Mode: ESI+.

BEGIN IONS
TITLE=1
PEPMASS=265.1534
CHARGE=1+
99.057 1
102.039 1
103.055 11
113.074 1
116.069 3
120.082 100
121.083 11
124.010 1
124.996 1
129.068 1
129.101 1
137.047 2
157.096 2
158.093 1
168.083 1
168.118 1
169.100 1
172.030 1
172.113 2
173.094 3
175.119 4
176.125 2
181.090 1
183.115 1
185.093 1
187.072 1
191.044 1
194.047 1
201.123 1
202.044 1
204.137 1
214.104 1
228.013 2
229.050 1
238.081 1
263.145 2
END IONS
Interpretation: Ion C14H21N2O3+, likely [M+H]+ of C14H20N2O3; structure open. (p = 0.94). Elutes at 3.5 min.
Assigned peaks: 120.082 C8H10N+ | 103.055 C8H7+

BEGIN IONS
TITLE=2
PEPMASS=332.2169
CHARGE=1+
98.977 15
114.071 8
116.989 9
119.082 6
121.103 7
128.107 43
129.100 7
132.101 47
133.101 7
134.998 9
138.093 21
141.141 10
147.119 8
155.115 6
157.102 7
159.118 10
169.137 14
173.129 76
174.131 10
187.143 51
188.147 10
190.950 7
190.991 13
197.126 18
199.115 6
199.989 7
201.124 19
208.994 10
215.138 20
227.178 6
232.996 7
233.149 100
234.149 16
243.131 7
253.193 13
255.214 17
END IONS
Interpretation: Composition C15H30N3O5+; not identified further. (p = 0.98). Elutes at 3.7 min.
Assigned peaks: 234.149 C14H20NO2+ (loss of CH10N2O3) | 233.149 C10H21N2O4+ (loss of C5H9NO) | 215.138 C10H19N2O3+ | 201.124 C9H17N2O3+ | 187.143 C9H19N2O2+ | 173.129 C8H17N2O2+ | 159.118 C12H15+ | 157.102 C12H13+ | 133.101 C10H13+ | 132.101 C6H14NO2+ | 128.107 C7H14NO+ | 119.082 C4H11N2O2+

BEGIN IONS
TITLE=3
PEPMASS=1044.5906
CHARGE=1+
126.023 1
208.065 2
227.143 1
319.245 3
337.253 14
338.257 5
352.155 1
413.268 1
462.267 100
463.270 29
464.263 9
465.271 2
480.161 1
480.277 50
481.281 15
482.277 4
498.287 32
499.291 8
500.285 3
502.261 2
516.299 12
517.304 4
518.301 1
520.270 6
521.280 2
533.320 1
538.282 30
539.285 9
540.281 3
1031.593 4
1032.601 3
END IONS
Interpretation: Composition C52H90N3O14S2+; not identified further. This ion alone may not settle the call. (p = 0.92). Elutes at 4.1 min.

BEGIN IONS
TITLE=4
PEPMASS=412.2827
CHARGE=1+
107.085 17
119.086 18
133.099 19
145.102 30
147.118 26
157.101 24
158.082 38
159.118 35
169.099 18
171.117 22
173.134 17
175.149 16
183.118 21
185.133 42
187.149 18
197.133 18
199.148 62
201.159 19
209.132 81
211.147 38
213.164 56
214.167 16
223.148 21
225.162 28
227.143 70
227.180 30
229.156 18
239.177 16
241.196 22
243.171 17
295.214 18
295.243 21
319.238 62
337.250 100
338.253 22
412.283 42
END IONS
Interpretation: Composition C26H38NO3+; not identified further. Likely class: Steroids and steroid derivatives. May be an in-source fragment. (p = 0.99). Elutes at 4.6 min.
Assigned peaks: 412.283 precursor | 337.250 C24H33O+ (loss of C2H5NO2) | 295.243 C22H31+ | 241.196 C18H25+ | 227.180 C17H23+ | 227.143 C16H19O+ | 225.162 C17H21+ | 223.148 C17H19+ | 213.164 C16H21+ | 211.147 C16H19+ | 209.132 C16H17+ | 199.148 C15H19+ | 197.133 C15H17+ | 187.149 C14H19+ | 185.133 C14H17+ | 171.117 C13H15+ | 158.082 C7H12NO3+ | 157.101 C12H13+ | 145.102 C11H13+ | 119.086 C9H11+ | 107.085 C8H11+

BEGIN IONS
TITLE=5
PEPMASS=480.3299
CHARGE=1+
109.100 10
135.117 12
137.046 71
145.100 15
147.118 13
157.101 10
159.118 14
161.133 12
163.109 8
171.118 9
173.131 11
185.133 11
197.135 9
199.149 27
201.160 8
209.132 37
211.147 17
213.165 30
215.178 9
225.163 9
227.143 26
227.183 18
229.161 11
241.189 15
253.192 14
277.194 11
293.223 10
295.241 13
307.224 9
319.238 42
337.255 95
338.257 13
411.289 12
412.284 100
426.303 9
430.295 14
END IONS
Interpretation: Composition C27H46NO6+; not identified further. Likely class: Steroids and steroid derivatives. (p = 1.00). Elutes at 4.9 min.
Assigned peaks: 430.295 C26H40NO4+ (loss of CH6O2) | 426.303 C27H40NO3+ (loss of 3 H2O) | 412.284 C26H38NO3+ (loss of CH8O3) | 337.255 C24H33O+ | 307.224 C19H31O3+ | 227.143 C16H19O+ | 225.163 C17H21+ | 215.178 C16H23+ | 213.165 C16H21+ | 211.147 C16H19+ | 209.132 C16H17+ | 199.149 C15H19+ | 185.133 C14H17+ | 171.118 C13H15+ | 161.133 C12H17+ | 157.101 C12H13+ | 147.118 C11H15+ | 145.100 C11H13+ | 135.117 C10H15+ | 109.100 C8H13+

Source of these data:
Source given for the study: animalia
MS platform: maXis
Preparation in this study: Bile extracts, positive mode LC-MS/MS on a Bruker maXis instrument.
Method: positive mode LC-MS/MS, maXis
Material: bile
Project: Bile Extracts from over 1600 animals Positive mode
